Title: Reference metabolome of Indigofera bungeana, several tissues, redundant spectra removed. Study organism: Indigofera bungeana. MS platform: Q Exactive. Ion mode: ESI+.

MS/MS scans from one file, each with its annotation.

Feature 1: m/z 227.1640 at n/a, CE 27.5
69.0706 12 C5H9+ (C8H14O3 lost)
71.0499 24 C4H7O+ (C9H16O2 lost)
81.0705 17 C6H9+ (C7H14O3 lost)
93.0704 22 C7H9+ (C6H14O3 lost)
95.0497 100 C6H7O+ (C7H16O2 lost)
95.0860 16 C7H11+ (C6H12O3 lost)
97.0652 16 C6H9O+ (C7H14O2 lost)
99.0809 33 C6H11O+ (C7H12O2 lost)
105.0704 11 C8H9+ (C5H14O3 lost)
107.0859 23 C8H11+ (C5H12O3 lost)
109.0652 15 C7H9O+ (C6H14O2 lost)
109.1016 11 C8H13+ (C5H10O3 lost)
121.1013 19 C9H13+ (C4H10O3 lost)
127.0754 16 C7H11O2+ (C6H12O lost)
133.1013 35 C10H13+ (C3H10O3 lost)
139.1117 16 C9H15O+ (C4H8O2 lost)
149.1325 12 C11H17+ (C2H6O3 lost)
153.0911 23 C9H13O2+ (C4H10O lost)
171.1018 15 C9H15O3+ (C4H8 lost)
173.1325 12 C13H17+ (3 H2O lost)
209.1539 12 C13H21O2+ (H2O lost)
227.1640 39 precursor
What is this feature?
Ion C13H23O3+, likely [M+H]+ of C13H22O3; structure open.

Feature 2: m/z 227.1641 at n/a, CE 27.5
55.0551 32 C4H7+ (C9H16O3 lost)
57.0708 4 C4H9+ (C9H14O3 lost)
67.0552 14 C5H7+ (C8H16O3 lost)
69.0708 12 C5H9+ (C8H14O3 lost)
70.1006 14
79.0548 14 C6H7+ (C7H16O3 lost)
81.0705 16 C6H9+ (C7H14O3 lost)
83.0498 100 C5H7O+ (C8H16O2 lost)
83.0864 12 C6H11+ (C7H12O3 lost)
91.0547 6 C7H7+ (C6H16O3 lost)
93.0703 17 C7H9+ (C6H14O3 lost)
95.0858 13 C7H11+ (C6H12O3 lost)
97.1018 14 C7H13+ (C6H10O3 lost)
100.1126 10
107.0860 13 C8H11+ (C5H12O3 lost)
109.1016 7 C8H13+ (C5H10O3 lost)
111.0805 6 C7H11O+ (C6H12O2 lost)
121.1011 10 C9H13+ (C4H10O3 lost)
125.0963 8 C8H13O+ (C5H10O2 lost)
163.1481 12 C12H19+ (CH2O2 + H2O lost)
191.1431 6 C13H19O+ (2 H2O lost)
209.1532 7 C13H21O2+ (H2O lost)
Annotation?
Ion C13H23O3+, likely [M+H]+ of C13H22O3; structure open.

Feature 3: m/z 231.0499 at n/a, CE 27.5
53.0394 6 C4H5+ (C5H6O7 lost)
69.0343 31 C4H5O+ (C5H6O6 lost)
81.0341 14 C5H5O+ (C4H6O6 lost)
85.0290 11 C4H5O2+ (C5H6O5 lost)
87.0082 5 C3H3O3+ (C6H8O4 lost)
95.0496 4 C6H7O+ (C3H4O6 lost)
97.0289 7 C5H5O2+ (C4H6O5 lost)
99.0446 6 C5H7O2+ (C4H4O5 lost)
105.0339 28 C7H5O+ (C2H6O6 lost)
109.0288 6 C6H5O2+ (C3H6O5 lost)
127.0391 6 C6H7O3+ (C3H4O4 lost)
153.0182 100 C7H5O4+ (C2H6O3 lost)
Identity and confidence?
Ion formula C9H11O7+; adduct and structure open.

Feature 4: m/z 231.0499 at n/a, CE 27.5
53.0395 7 C4H5+ (C5H6O7 lost)
57.0343 5 C3H5O+ (C6H6O6 lost)
68.9979 4 C3HO2+ (C6H10O5 lost)
69.0343 100 C4H5O+ (C5H6O6 lost)
71.0499 6 C4H7O+ (C5H4O6 lost)
79.0549 5 C6H7+ (C3H4O7 lost)
81.0342 75 C5H5O+ (C4H6O6 lost)
83.0133 5 C4H3O2+ (C5H8O5 lost)
85.0290 56 C4H5O2+ (C5H6O5 lost)
87.0083 20 C3H3O3+ (C6H8O4 lost)
91.0548 5 C7H7+ (C2H4O7 lost)
97.0289 26 C5H5O2+ (C4H6O5 lost)
99.0445 20 C5H7O2+ (C4H4O5 lost)
105.0706 5
109.0286 9 C6H5O2+ (C3H6O5 lost)
119.0861 6
127.0392 34 C6H7O3+ (C3H4O4 lost)
133.1013 17
143.0857 5
185.1327 7
213.1268 12
231.0485 10 precursor
Best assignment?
Ion formula C9H11O7+; adduct and structure open.
Candidates, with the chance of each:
O=C(O)CC(=O)OCC1OC(O)C(O)C(O)C1O as [M+H-2H2O]+ 0.44
O=C1CC(=O)OC2C(O)C(O)OC(CO1)C2O as [M+H-H2O]+ 0.05
none of these 0.51

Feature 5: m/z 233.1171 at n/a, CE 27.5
69.0341 4 C4H5O+ (C10H12O2 lost)
79.0547 4 C6H7+ (C8H10O3 lost)
91.0548 10 C7H7+ (C7H10O3 lost)
97.0652 13 C6H9O+ (C8H8O2 lost)
105.0702 9 C8H9+ (C6H8O3 lost)
119.0857 10 C9H11+ (C5H6O3 lost)
129.0699 4 C10H9+ (C4H8O3 lost)
131.0856 5 C10H11+ (C4H6O3 lost)
135.0805 100 C9H11O+ (C5H6O2 lost)
137.0596 7 C8H9O2+ (C6H8O lost)
144.0939 5
145.1015 8 C11H13+ (C3H4O3 lost)
156.0934 9
158.0727 5
159.0807 6 C11H11O+ (C3H6O2 lost)
159.1169 18 C12H15+ (C2H2O3 lost)
169.1013 5 C13H13+ (CH2O2 + H2O lost)
172.0883 21 C12H12O+•
173.0962 27 C12H13O+ (C2H4O2 lost)
187.1116 38 C13H15O+ (CH2O2 lost)
215.1066 16 C14H15O2+ (H2O lost)
233.1171 15 precursor
Annotation?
Ion formula C14H17O3+; adduct and structure open.

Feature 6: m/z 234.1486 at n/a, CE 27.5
69.0707 19 C5H9+ (C9H11NO2 lost)
91.0549 8 C7H7+ (C7H13NO2 lost)
105.0702 12 C8H9+ (C6H11NO2 lost)
115.0547 9 C9H7+ (C5H13NO2 lost)
123.0442 16 C7H7O2+ (C7H13N lost)
129.0700 27 C10H9+ (C4H11NO2 lost)
131.0493 17 C9H7O+ (C5H13NO lost)
136.0618 67
137.0599 10 C8H9O2+ (C6H11N lost)
143.0491 11
147.0440 16 C9H7O2+ (C5H13N lost)
148.0519 8
149.0597 38 C9H9O2+ (C5H11N lost)
157.0648 19 C11H9O+ (C3H11NO lost)
160.0522 9
161.0598 67 C10H9O2+ (C4H11N lost)
162.0676 12 C10H10O2+•
164.0706 100 C9H10NO2+ (C5H10 lost)
175.0754 69 C11H11O2+ (C3H9N lost)
189.0911 9 C12H13O2+ (C2H7N lost)
199.1120 10 C14H15O+ (H2O + NH3 lost)
217.1224 70 C14H17O2+ (NH3 lost)
What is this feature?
Ion formula C14H20NO2+; adduct and structure open.

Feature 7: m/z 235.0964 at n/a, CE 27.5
57.0708 21 C4H9+ (C9H6O4 lost)
67.0550 24 C5H7+ (C8H8O4 lost)
81.0706 11 C6H9+ (C7H6O4 lost)
85.0654 40 C5H9O+ (C8H6O3 lost)
91.0548 20 C7H7+ (C6H8O4 lost)
105.0704 15 C8H9+ (C5H6O4 lost)
119.0857 9 C9H11+ (C4H4O4 lost)
123.0441 9 C7H7O2+ (C6H8O2 lost)
128.0623 12 C10H8+•
143.0854 13 C11H11+ (C2H4O4 lost)
147.0441 100 C9H7O2+ (C4H8O2 lost)
147.0803 11 C10H11O+ (C3H4O3 lost)
161.0599 12 C10H9O2+ (C3H6O2 lost)
161.0961 13 C11H13O+ (C2H2O3 lost)
165.0550 12 C9H9O3+ (C4H6O lost)
171.0806 11 C12H11O+ (CH2O2 + H2O lost)
175.0754 14 C11H11O2+ (C2H4O2 lost)
177.0547 14 C10H9O3+ (C3H6O lost)
189.0910 57 C12H13O2+ (CH2O2 lost)
199.0753 13 C13H11O2+ (2 H2O lost)
217.0860 81 C13H13O3+ (H2O lost)
235.0965 94 precursor
Which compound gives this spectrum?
Ion formula C13H15O4+; adduct and structure open.

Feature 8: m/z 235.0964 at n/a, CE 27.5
57.0707 2 C4H9+ (C9H6O4 lost)
179.0345 2 C9H7O4+ (C4H8 lost)
179.1068 2 C11H15O2+ (C2O2 lost)
205.0496 33 C11H9O4+ (C2H6 lost)
206.0575 32 C11H10O4+•
235.0965 100 precursor
Annotation?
Ion formula C13H15O4+; adduct and structure open.

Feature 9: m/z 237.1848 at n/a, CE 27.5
55.0551 60 C4H7+ (C11H18O2 lost)
67.0550 20 C5H7+ (C10H18O2 lost)
69.0708 17 C5H9+ (C10H16O2 lost)
71.0499 32 C4H7O+ (C11H18O lost)
73.0656 23 C4H9O+ (C11H16O lost)
79.0550 17 C6H7+ (C9H18O2 lost)
81.0705 45 C6H9+ (C9H16O2 lost)
83.0498 81 C5H7O+ (C10H18O lost)
91.0548 18 C7H7+ (C8H18O2 lost)
93.0704 27 C7H9+ (C8H16O2 lost)
95.0860 23 C7H11+ (C8H14O2 lost)
105.0703 100 C8H9+ (C7H16O2 lost)
107.0860 28 C8H11+ (C7H14O2 lost)
109.1014 31 C8H13+ (C7H12O2 lost)
121.1014 40 C9H13+ (C6H12O2 lost)
123.1171 19 C9H15+ (C6H10O2 lost)
133.1012 38 C10H13+ (C5H12O2 lost)
139.1120 22 C9H15O+ (C6H10O lost)
151.1120 39 C10H15O+ (C5H10O lost)
191.0700 19
219.1744 21 C15H23O+ (H2O lost)
237.1853 24 precursor
Best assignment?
Ion formula C15H25O2+; adduct and structure open.

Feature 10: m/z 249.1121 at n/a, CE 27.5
91.0548 9 C7H7+ (C7H10O4 lost)
115.0544 8 C9H7+ (C5H10O4 lost)
116.0625 6 C9H8+•
128.0621 12 C10H8+•
129.0700 26 C10H9+ (C4H8O4 lost)
131.0856 20 C10H11+ (C4H6O4 lost)
141.0699 12 C11H9+ (C3H8O4 lost)
142.0780 6 C11H10+•
144.0570 12 C10H8O+•
145.0648 8 C10H9O+ (C4H8O3 lost)
157.0648 11 C11H9O+ (C3H8O3 lost)
159.0805 34 C11H11O+ (C3H6O3 lost)
161.0598 6 C10H9O2+ (C4H8O2 lost)
161.0965 10 C11H13O+ (C3H4O3 lost)
170.0725 9 C12H10O+•
171.0803 8 C12H11O+ (C2H6O3 lost)
187.0755 21 C12H11O2+ (C2H6O2 lost)
189.0912 11 C12H13O2+ (C2H4O2 lost)
203.0701 8 C12H11O3+ (C2H6O lost)
204.0781 15 C12H12O3+•
231.1019 9 C14H15O3+ (H2O lost)
249.1123 100 precursor
Annotation?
Ion formula C14H17O4+; adduct and structure open.

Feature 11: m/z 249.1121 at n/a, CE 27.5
69.0343 9 C4H5O+ (C10H12O3 lost)
85.0291 10 C4H5O2+ (C10H12O2 lost)
91.0548 12 C7H7+ (C7H10O4 lost)
115.0544 8 C9H7+ (C5H10O4 lost)
128.0621 12 C10H8+•
129.0701 26 C10H9+ (C4H8O4 lost)
131.0857 22 C10H11+ (C4H6O4 lost)
133.0650 7 C9H9O+ (C5H8O3 lost)
141.0698 14 C11H9+ (C3H8O4 lost)
144.0573 12 C10H8O+•
145.0648 7 C10H9O+ (C4H8O3 lost)
157.0651 12 C11H9O+ (C3H8O3 lost)
159.0805 38 C11H11O+ (C3H6O3 lost)
161.0961 9 C11H13O+ (C3H4O3 lost)
170.0730 9 C12H10O+•
171.0802 8 C12H11O+ (C2H6O3 lost)
187.0753 23 C12H11O2+ (C2H6O2 lost)
189.0910 10 C12H13O2+ (C2H4O2 lost)
203.0704 9 C12H11O3+ (C2H6O lost)
204.0783 12 C12H12O3+•
231.1011 9 C14H15O3+ (H2O lost)
249.1122 100 precursor
Which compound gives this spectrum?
Ion formula C14H17O4+; adduct and structure open.

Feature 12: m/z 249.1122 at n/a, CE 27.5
91.0549 12 C7H7+ (C7H10O4 lost)
115.0545 8 C9H7+ (C5H10O4 lost)
116.0626 6 C9H8+•
128.0622 13 C10H8+•
129.0702 24 C10H9+ (C4H8O4 lost)
131.0857 22 C10H11+ (C4H6O4 lost)
141.0699 14 C11H9+ (C3H8O4 lost)
144.0572 12 C10H8O+•
145.0649 9 C10H9O+ (C4H8O3 lost)
157.0648 13 C11H9O+ (C3H8O3 lost)
159.0806 35 C11H11O+ (C3H6O3 lost)
161.0601 6 C10H9O2+ (C4H8O2 lost)
161.0962 10 C11H13O+ (C3H4O3 lost)
170.0727 11 C12H10O+•
171.0804 8 C12H11O+ (C2H6O3 lost)
173.0598 5 C11H9O2+ (C3H8O2 lost)
187.0754 21 C12H11O2+ (C2H6O2 lost)
189.0911 11 C12H13O2+ (C2H4O2 lost)
203.0705 7 C12H11O3+ (C2H6O lost)
204.0783 18 C12H12O3+•
231.1019 8 C14H15O3+ (H2O lost)
249.1123 100 precursor
Annotation?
Ion formula C14H17O4+; adduct and structure open.

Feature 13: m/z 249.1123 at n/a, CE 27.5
91.0547 12 C7H7+ (C7H10O4 lost)
105.0703 9 C8H9+ (C6H8O4 lost)
115.0544 7 C9H7+ (C5H10O4 lost)
119.0857 7 C9H11+ (C5H6O4 lost)
128.0623 14 C10H8+•
129.0701 24 C10H9+ (C4H8O4 lost)
131.0856 23 C10H11+ (C4H6O4 lost)
141.0699 12 C11H9+ (C3H8O4 lost)
144.0571 13 C10H8O+•
145.0650 7 C10H9O+ (C4H8O3 lost)
157.0651 10 C11H9O+ (C3H8O3 lost)
159.0806 36 C11H11O+ (C3H6O3 lost)
161.0598 6 C10H9O2+ (C4H8O2 lost)
161.0962 11 C11H13O+ (C3H4O3 lost)
170.0728 9 C12H10O+•
171.0804 8 C12H11O+ (C2H6O3 lost)
187.0756 25 C12H11O2+ (C2H6O2 lost)
189.0911 10 C12H13O2+ (C2H4O2 lost)
203.0711 6 C12H11O3+ (C2H6O lost)
204.0783 15 C12H12O3+•
231.1015 8 C14H15O3+ (H2O lost)
249.1123 100 precursor
Identity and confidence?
Ion formula C14H17O4+; adduct and structure open.

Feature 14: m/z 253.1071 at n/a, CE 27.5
57.0708 8 C4H9+ (C9H8O5 lost)
67.0550 8 C5H7+ (C8H10O5 lost)
81.0706 7 C6H9+ (C7H8O5 lost)
85.0655 8 C5H9O+ (C8H8O4 lost)
91.0548 6 C7H7+ (C6H10O5 lost)
98.9846 26
105.0705 6 C8H9+ (C5H8O5 lost)
143.0855 5 C11H11+ (C2H6O5 lost)
147.0441 46 C9H7O2+ (C4H10O3 lost)
147.0806 7 C10H11O+ (C3H6O4 lost)
153.0182 10 C7H5O4+ (C6H12O lost)
161.0597 7 C10H9O2+ (C3H8O3 lost)
161.0961 7 C11H13O+ (C2H4O4 lost)
165.0547 7 C9H9O3+ (C4H8O2 lost)
171.0804 5 C12H11O+ (CH6O4 lost)
175.0755 8 C11H11O2+ (C2H6O3 lost)
177.0547 8 C10H9O3+ (C3H8O2 lost)
189.0910 26 C12H13O2+ (CH2O2 + H2O lost)
199.0756 5 C13H11O2+ (3 H2O lost)
217.0860 48 C13H13O3+ (2 H2O lost)
235.0965 100 C13H15O4+ (H2O lost)
253.1072 25 precursor
Which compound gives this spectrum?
Ion C13H17O5+, likely [M+H]+ of C13H16O5; structure open.

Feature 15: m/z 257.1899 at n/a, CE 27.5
55.0551 13 C4H7+
67.0551 35 C5H7+ (C13H18O lost)
81.0706 21 C6H9+ (C12H16O lost)
91.0548 24 C7H7+ (C11H18O lost)
105.0703 11 C8H9+ (C10H16O lost)
117.0702 46 C9H9+ (C9H16O lost)
129.0700 47 C10H9+ (C8H16O lost)
131.0857 88 C10H11+ (C8H14O lost)
133.1012 12 C10H13+ (C8H12O lost)
141.0701 19 C11H9+ (C7H16O lost)
143.0857 34 C11H11+ (C7H14O lost)
145.1013 100 C11H13+ (C7H12O lost)
155.0854 22 C12H11+ (C6H14O lost)
157.1014 30 C12H13+ (C6H12O lost)
159.1169 45 C12H15+ (C6H10O lost)
169.1013 17 C13H13+ (C5H12O lost)
171.1169 48 C13H15+ (C5H10O lost)
173.1326 19 C13H17+ (C5H8O lost)
183.1169 38 C14H15+ (C4H10O lost)
197.1327 27 C15H17+ (C3H8O lost)
239.1797 41 C18H23+ (H2O lost)
257.1899 53 precursor
Identity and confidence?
Ion formula C18H25O+; adduct and structure open.

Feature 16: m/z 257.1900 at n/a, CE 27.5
55.0551 16 C4H7+
67.0551 30 C5H7+ (C13H18O lost)
79.0548 16 C6H7+ (C12H18O lost)
81.0706 19 C6H9+ (C12H16O lost)
91.0549 24 C7H7+ (C11H18O lost)
95.0860 20 C7H11+ (C11H14O lost)
105.0704 28 C8H9+ (C10H16O lost)
117.0701 24 C9H9+ (C9H16O lost)
119.0857 25 C9H11+ (C9H14O lost)
131.0856 42 C10H11+ (C8H14O lost)
133.1015 19 C10H13+ (C8H12O lost)
143.0856 21 C11H11+ (C7H14O lost)
145.1012 90 C11H13+ (C7H12O lost)
147.1167 16 C11H15+ (C7H10O lost)
157.1016 18 C12H13+ (C6H12O lost)
159.1169 28 C12H15+ (C6H10O lost)
171.1166 16 C13H15+ (C5H10O lost)
183.1168 15 C14H15+ (C4H10O lost)
187.1119 15 C13H15O+ (C5H10 lost)
229.1949 58 C17H25+ (CO lost)
239.1800 19 C18H23+ (H2O lost)
257.1902 100 precursor
Which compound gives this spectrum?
Ion formula C18H25O+; adduct and structure open.

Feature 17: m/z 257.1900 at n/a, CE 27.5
93.0704 15 C7H9+ (C11H16O lost)
95.0861 12 C7H11+ (C11H14O lost)
105.0703 31 C8H9+ (C10H16O lost)
107.0860 17 C8H11+ (C10H14O lost)
109.1016 12 C8H13+ (C10H12O lost)
119.0859 27 C9H11+ (C9H14O lost)
121.1014 72 C9H13+ (C9H12O lost)
131.0856 17 C10H11+ (C8H14O lost)
135.0806 15 C9H11O+ (C9H14 lost)
143.0858 24 C11H11+ (C7H14O lost)
145.1011 27 C11H13+ (C7H12O lost)
157.1013 30 C12H13+ (C6H12O lost)
159.1170 31 C12H15+ (C6H10O lost)
169.1014 13 C13H13+ (C5H12O lost)
171.1171 18 C13H15+ (C5H10O lost)
173.1327 32 C13H17+ (C5H8O lost)
183.1168 16 C14H15+ (C4H10O lost)
199.1482 37 C15H19+ (C3H6O lost)
213.1640 13 C16H21+ (C2H4O lost)
215.1796 13 C16H23+ (C2H2O lost)
239.1794 18 C18H23+ (H2O lost)
257.1900 100 precursor
What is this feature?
Ion formula C18H25O+; adduct and structure open.

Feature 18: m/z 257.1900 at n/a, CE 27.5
67.0551 38 C5H7+ (C13H18O lost)
81.0706 21 C6H9+ (C12H16O lost)
91.0548 32 C7H7+ (C11H18O lost)
93.0704 15 C7H9+ (C11H16O lost)
95.0862 15 C7H11+ (C11H14O lost)
105.0703 26 C8H9+ (C10H16O lost)
117.0702 39 C9H9+ (C9H16O lost)
121.1015 34 C9H13+ (C9H12O lost)
129.0701 29 C10H9+ (C8H16O lost)
131.0857 73 C10H11+ (C8H14O lost)
134.9966 22
143.0856 41 C11H11+ (C7H14O lost)
145.1012 100 C11H13+ (C7H12O lost)
157.1012 27 C12H13+ (C6H12O lost)
159.1169 35 C12H15+ (C6H10O lost)
169.1013 20 C13H13+ (C5H12O lost)
171.1169 32 C13H15+ (C5H10O lost)
173.1323 18 C13H17+ (C5H8O lost)
183.1172 35 C14H15+ (C4H10O lost)
197.1324 21 C15H17+ (C3H8O lost)
239.1797 39 C18H23+ (H2O lost)
257.1900 83 precursor
Annotation?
Ion formula C18H25O+; adduct and structure open.

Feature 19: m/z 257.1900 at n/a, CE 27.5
57.0344 22 C3H5O+
67.0551 22 C5H7+ (C13H18O lost)
79.0548 11 C6H7+ (C12H18O lost)
81.0705 15 C6H9+ (C12H16O lost)
91.0548 24 C7H7+ (C11H18O lost)
95.0860 14 C7H11+ (C11H14O lost)
105.0703 25 C8H9+ (C10H16O lost)
117.0702 40 C9H9+ (C9H16O lost)
119.0859 12 C9H11+ (C9H14O lost)
129.0701 45 C10H9+ (C8H16O lost)
131.0857 41 C10H11+ (C8H14O lost)
143.0856 27 C11H11+ (C7H14O lost)
145.1013 69 C11H13+ (C7H12O lost)
157.1012 27 C12H13+ (C6H12O lost)
159.1171 38 C12H15+ (C6H10O lost)
169.1014 15 C13H13+ (C5H12O lost)
173.1324 14 C13H17+ (C5H8O lost)
183.1170 19 C14H15+ (C4H10O lost)
185.1325 93 C14H17+ (C4H8O lost)
197.1325 14 C15H17+ (C3H8O lost)
239.1794 32 C18H23+ (H2O lost)
257.1901 100 precursor
Annotation?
Ion formula C18H25O+; adduct and structure open.

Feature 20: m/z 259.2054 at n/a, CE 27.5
55.0551 15 C4H7+
67.0551 26 C5H7+ (C13H20O lost)
69.0705 12 C5H9+ (C13H18O lost)
79.0549 26 C6H7+ (C12H20O lost)
81.0704 24 C6H9+ (C12H18O lost)
91.0547 52 C7H7+ (C11H20O lost)
93.0704 25 C7H9+ (C11H18O lost)
95.0861 18 C7H11+ (C11H16O lost)
105.0704 64 C8H9+ (C10H18O lost)
107.0858 14 C8H11+ (C10H16O lost)
117.0701 14 C9H9+ (C9H18O lost)
119.0857 48 C9H11+ (C9H16O lost)
131.0858 29 C10H11+ (C8H16O lost)
133.1013 40 C10H13+ (C8H14O lost)
143.0853 12 C11H11+ (C7H16O lost)
145.1008 21 C11H13+ (C7H14O lost)
147.1169 38 C11H15+ (C7H12O lost)
159.1164 18 C12H15+ (C6H12O lost)
161.1326 20 C12H17+ (C6H10O lost)
173.1328 11 C13H17+ (C5H10O lost)
241.1948 20 C18H25+ (H2O lost)
259.2056 100 precursor
Identity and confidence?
Ion formula C18H27O+; adduct and structure open.

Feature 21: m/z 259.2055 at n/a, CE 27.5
69.0706 32 C5H9+ (C13H18O lost)
71.0499 20 C4H7O+ (C14H20 lost)
81.0706 16 C6H9+ (C12H18O lost)
85.0654 23 C5H9O+ (C13H18 lost)
95.0860 23 C7H11+ (C11H16O lost)
105.0703 28 C8H9+ (C10H18O lost)
107.0857 22 C8H11+ (C10H16O lost)
109.1016 16 C8H13+ (C10H14O lost)
119.0859 50 C9H11+ (C9H16O lost)
123.1171 26 C9H15+ (C9H12O lost)
133.1012 30 C10H13+ (C8H14O lost)
135.0805 14 C9H11O+ (C9H16 lost)
145.1013 36 C11H13+ (C7H14O lost)
147.1168 20 C11H15+ (C7H12O lost)
157.1013 16 C12H13+ (C6H14O lost)
159.1169 29 C12H15+ (C6H12O lost)
161.1328 31 C12H17+ (C6H10O lost)
171.1173 16 C13H15+ (C5H12O lost)
175.1482 86 C13H19+ (C5H8O lost)
201.1637 26 C15H21+ (C3H6O lost)
241.1950 15 C18H25+ (H2O lost)
259.2057 100 precursor
Annotation?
Ion formula C18H27O+; adduct and structure open. Likely class: Prenol lipids.

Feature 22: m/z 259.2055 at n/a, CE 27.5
67.0550 20 C5H7+ (C13H20O lost)
79.0549 27 C6H7+ (C12H20O lost)
91.0548 59 C7H7+ (C11H20O lost)
93.0704 20 C7H9+ (C11H18O lost)
105.0703 90 C8H9+ (C10H18O lost)
117.0702 77 C9H9+ (C9H18O lost)
119.0858 62 C9H11+ (C9H16O lost)
129.0700 34 C10H9+ (C8H18O lost)
131.0857 67 C10H11+ (C8H16O lost)
133.1013 50 C10H13+ (C8H14O lost)
143.0856 41 C11H11+ (C7H16O lost)
145.1012 54 C11H13+ (C7H14O lost)
147.1169 49 C11H15+ (C7H12O lost)
157.1016 26 C12H13+ (C6H14O lost)
159.1169 85 C12H15+ (C6H12O lost)
161.1325 20 C12H17+ (C6H10O lost)
171.1169 31 C13H15+ (C5H12O lost)
173.1326 52 C13H17+ (C5H10O lost)
185.1326 39 C14H17+ (C4H10O lost)
199.1482 27 C15H19+ (C3H8O lost)
241.1950 34 C18H25+ (H2O lost)
259.2057 100 precursor
Annotation?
Ion formula C18H27O+; adduct and structure open. Likely class: Fatty Acyls.

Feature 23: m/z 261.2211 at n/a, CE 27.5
55.0550 18 C4H7+
67.0550 48 C5H7+ (C13H22O lost)
79.0549 70 C6H7+ (C12H22O lost)
81.0705 63 C6H9+ (C12H20O lost)
91.0547 33 C7H7+ (C11H22O lost)
93.0704 94 C7H9+ (C11H20O lost)
95.0860 43 C7H11+ (C11H18O lost)
105.0703 22 C8H9+ (C10H20O lost)
107.0859 58 C8H11+ (C10H18O lost)
109.1014 18 C8H13+ (C10H16O lost)
119.0858 19 C9H11+ (C9H18O lost)
121.1014 51 C9H13+ (C9H16O lost)
131.0855 18 C10H11+ (C8H18O lost)
133.1014 16 C10H13+ (C8H16O lost)
135.1169 48 C10H15+ (C8H14O lost)
145.1010 19 C11H13+ (C7H16O lost)
147.1166 15 C11H15+ (C7H14O lost)
149.1325 36 C11H17+ (C7H12O lost)
161.1325 16 C12H17+ (C6H12O lost)
163.1483 23 C12H19+ (C6H10O lost)
243.2107 41 C18H27+ (H2O lost)
261.2213 100 precursor
Which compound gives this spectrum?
Ion formula C18H29O+; adduct and structure open.

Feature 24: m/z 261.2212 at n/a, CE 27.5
55.0551 19 C4H7+
67.0550 62 C5H7+ (C13H22O lost)
69.0707 17 C5H9+ (C13H20O lost)
79.0550 84 C6H7+ (C12H22O lost)
81.0705 63 C6H9+ (C12H20O lost)
91.0547 42 C7H7+ (C11H22O lost)
93.0704 100 C7H9+ (C11H20O lost)
95.0861 51 C7H11+ (C11H18O lost)
105.0703 26 C8H9+ (C10H20O lost)
107.0860 69 C8H11+ (C10H18O lost)
109.1014 19 C8H13+ (C10H16O lost)
119.0858 23 C9H11+ (C9H18O lost)
121.1015 58 C9H13+ (C9H16O lost)
131.0860 21 C10H11+ (C8H18O lost)
133.1015 14 C10H13+ (C8H16O lost)
135.1170 36 C10H15+ (C8H14O lost)
145.1013 22 C11H13+ (C7H16O lost)
149.1325 30 C11H17+ (C7H12O lost)
159.1171 17 C12H15+ (C6H14O lost)
163.1479 23 C12H19+ (C6H10O lost)
243.2109 36 C18H27+ (H2O lost)
261.2213 97 precursor
Annotation?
Ion formula C18H29O+; adduct and structure open.

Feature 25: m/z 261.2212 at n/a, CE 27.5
55.0551 19 C4H7+
67.0550 58 C5H7+ (C13H22O lost)
69.0707 17 C5H9+ (C13H20O lost)
79.0549 69 C6H7+ (C12H22O lost)
81.0705 64 C6H9+ (C12H20O lost)
91.0548 39 C7H7+ (C11H22O lost)
93.0704 100 C7H9+ (C11H20O lost)
95.0860 47 C7H11+ (C11H18O lost)
105.0703 25 C8H9+ (C10H20O lost)
107.0859 68 C8H11+ (C10H18O lost)
109.1016 19 C8H13+ (C10H16O lost)
119.0858 20 C9H11+ (C9H18O lost)
121.1013 53 C9H13+ (C9H16O lost)
131.0857 19 C10H11+ (C8H18O lost)
133.1013 19 C10H13+ (C8H16O lost)
135.1168 46 C10H15+ (C8H14O lost)
145.1011 21 C11H13+ (C7H16O lost)
149.1325 32 C11H17+ (C7H12O lost)
161.1323 16 C12H17+ (C6H12O lost)
163.1481 19 C12H19+ (C6H10O lost)
243.2110 33 C18H27+ (H2O lost)
261.2213 82 precursor
Which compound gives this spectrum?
Ion formula C18H29O+; adduct and structure open.
